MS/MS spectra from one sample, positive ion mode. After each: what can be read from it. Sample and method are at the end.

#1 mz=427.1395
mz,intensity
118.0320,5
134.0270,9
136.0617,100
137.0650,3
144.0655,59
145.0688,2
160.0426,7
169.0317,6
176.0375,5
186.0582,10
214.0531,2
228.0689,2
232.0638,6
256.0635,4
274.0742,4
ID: C16H23N6O6S+; most likely C16H22N6O6S as [M+H]+. No structure assigned. Likely class: 5'-deoxyribonucleosides. It comes off at 41 s.
Ranked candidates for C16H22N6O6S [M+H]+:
  CC(=O)NC(CCSCC1OC(n2cnc3c(N)ncnc32)C(O)C1O)C(=O)O (in silico) 21%
  none of these 79%
Annotated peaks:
  232.0638 C9H14NO4S+
  186.0582 C8H12NO2S+
  176.0375 C6H10NO3S+
  169.0317 C8H9O2S+
  160.0426 C6H10NO2S+
  144.0655 C6H10NO3+
  136.0617 C5H6N5+
  134.0270 C4H8NO2S+
  118.0320 C4H8NOS+

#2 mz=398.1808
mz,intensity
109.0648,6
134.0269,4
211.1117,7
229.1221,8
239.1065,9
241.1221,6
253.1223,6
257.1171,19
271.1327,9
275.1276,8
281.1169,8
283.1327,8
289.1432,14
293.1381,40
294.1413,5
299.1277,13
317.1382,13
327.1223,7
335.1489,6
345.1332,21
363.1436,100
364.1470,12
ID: C19H28NO8+; most likely C19H24O8 as [M+NH4]+. No structure assigned. It comes off at 108 s.
Annotated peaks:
  335.1489 C18H23O6+ loss of CH5NO2
  327.1223 C19H19O5+ loss of H9NO3
  299.1277 C18H19O4+ loss of CH9NO4
  293.1381 C16H21O5+
  289.1432 C17H21O4+
  283.1327 C18H19O3+
  281.1169 C18H17O3+
  275.1276 C16H19O4+
  271.1327 C17H19O3+
  257.1171 C16H17O3+
  253.1223 C17H17O2+
  241.1221 C16H17O2+
  239.1065 C16H15O2+
  229.1221 C15H17O2+
  211.1117 C15H15O+
  109.0648 C7H9O+

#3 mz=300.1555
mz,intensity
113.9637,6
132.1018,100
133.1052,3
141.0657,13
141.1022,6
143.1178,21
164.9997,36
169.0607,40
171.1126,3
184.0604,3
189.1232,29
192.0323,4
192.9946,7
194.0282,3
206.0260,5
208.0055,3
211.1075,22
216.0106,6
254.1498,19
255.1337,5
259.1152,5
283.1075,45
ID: The ion is C13H22N3O5+. It comes off at 116 s.
Annotated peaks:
  255.1337 C12H19N2O4+ loss of CH3NO
  254.1498 C12H20N3O3+ loss of CH2O2
  211.1075 C10H15N2O3+ loss of C3H7NO2
  189.1232 C8H17N2O3+
  169.0607 C7H9N2O3+
  143.1178 C7H15N2O+
  141.1022 C7H13N2O+
  141.0657 C6H9N2O2+
  132.1018 C6H14NO2+

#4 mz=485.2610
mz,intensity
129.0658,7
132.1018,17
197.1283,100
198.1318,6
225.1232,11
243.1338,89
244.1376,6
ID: The ion is C22H37N4O8+. It comes off at 117 s.
Annotated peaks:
  243.1338 C11H19N2O4+
  225.1232 C11H17N2O3+
  197.1283 C10H17N2O2+
  132.1018 C6H14NO2+
  129.0658 C5H9N2O2+

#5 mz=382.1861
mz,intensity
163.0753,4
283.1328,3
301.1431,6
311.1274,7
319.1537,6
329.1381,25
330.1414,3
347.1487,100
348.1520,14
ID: C19H28NO7+; most likely C19H24O7 as [M+NH4]+. No structure assigned. It comes off at 117 s.
Ranked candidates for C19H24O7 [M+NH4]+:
  Abybetaomicin 5, CC1CCC(O)=C2C(=O)OC34CC(C)C5(C)OC23C(C1=O)C(O)C4C5O 19%
  Neoabyssomicin A2, CC1CCC(=O)C2C(=O)OC34CC(C)C(C)(OC3=O)C(O)C4C2CC1=O 8%
  Abybetaomicin K, CC1CC(C)C(O)=C2C(=O)OC34CC(C)C5OC23C(C1=O)C(O)C4C5O 8%
  ailanquassin A, CC1=CC(=O)OC1C1(C)CC2OC(=O)CC3C(C)C(O)C4(O)OCC23C14 7%
  abyssomicin 4, CC1CCC(=O)C2=C3OC4(C)C(C)CC3(OC2=O)C(C(O)CC1=O)C4O 7%
  none of these 51%
Annotated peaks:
  347.1487 C19H23O6+ loss of H2O + NH3
  329.1381 C19H21O5+ loss of 2 H2O + NH3
  319.1537 C18H23O5+ loss of CH5NO2
  311.1274 C19H19O4+ loss of H9NO3
  301.1431 C18H21O4+ loss of CH7NO3
  163.0753 C10H11O2+

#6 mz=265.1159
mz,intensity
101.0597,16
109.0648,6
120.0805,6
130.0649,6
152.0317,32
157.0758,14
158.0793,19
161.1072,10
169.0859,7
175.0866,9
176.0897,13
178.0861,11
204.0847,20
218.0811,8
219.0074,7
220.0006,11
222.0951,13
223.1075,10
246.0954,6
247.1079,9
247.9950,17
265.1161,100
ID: C11H18N2NaO4+; most likely C11H18N2O4 as [M+Na]+. No structure assigned. It comes off at 117 s.
Annotated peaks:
  265.1161 C11H18N2NaO4+ precursor
  223.1075 C11H15N2O3+ loss of H3NaO
  178.0861 C10H12NO2+ loss of CH6NNaO2
  175.0866 C10H11N2O+ loss of CH7NaO3
  169.0859 C9H13O3+ loss of C2H5N2NaO
  161.1072 C10H13N2+
  158.0793 C5H13NNaO3+
  157.0758 C10H9N2+
  152.0317 C5H7NNaO3+
  130.0649 C9H8N+
  120.0805 C8H10N+
  109.0648 C7H9O+
  101.0597 C5H9O2+

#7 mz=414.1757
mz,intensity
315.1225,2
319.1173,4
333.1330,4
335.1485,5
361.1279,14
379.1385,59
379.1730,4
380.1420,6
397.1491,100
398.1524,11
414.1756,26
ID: Best ion formula, uncertain: C19H28NO9+. It comes off at 118 s.
Annotated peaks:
  414.1756 C19H28NO9+ precursor
  397.1491 C19H25O9+ loss of NH3
  379.1385 C19H23O8+ loss of H2O + NH3
  361.1279 C19H21O7+ loss of 2 H2O + NH3
  335.1485 C18H23O6+ loss of CH5NO3

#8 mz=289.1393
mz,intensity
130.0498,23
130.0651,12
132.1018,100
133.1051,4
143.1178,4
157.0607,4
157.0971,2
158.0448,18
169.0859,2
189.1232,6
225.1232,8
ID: C12H21N2O6+; most likely C12H20N2O6 as [M+H]+. No structure assigned. Likely class: Carboxylic acids and derivatives. It comes off at 120 s.
Annotated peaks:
  225.1232 C11H17N2O3+ loss of CH2O2 + H2O
  189.1232 C8H17N2O3+
  158.0448 C6H8NO4+
  143.1178 C7H15N2O+
  132.1018 C6H14NO2+
  130.0651 C9H8N+
  130.0498 C5H8NO3+

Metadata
Species: Streptomyces sp.
Mass spectrometer: Q Exactive
Run details: material: culture extract; time: 14 days; medium: ISP-2 agar; extract: methanol; method: C18 reversed phase, positive mode DDA, Q Exactive
Dataset: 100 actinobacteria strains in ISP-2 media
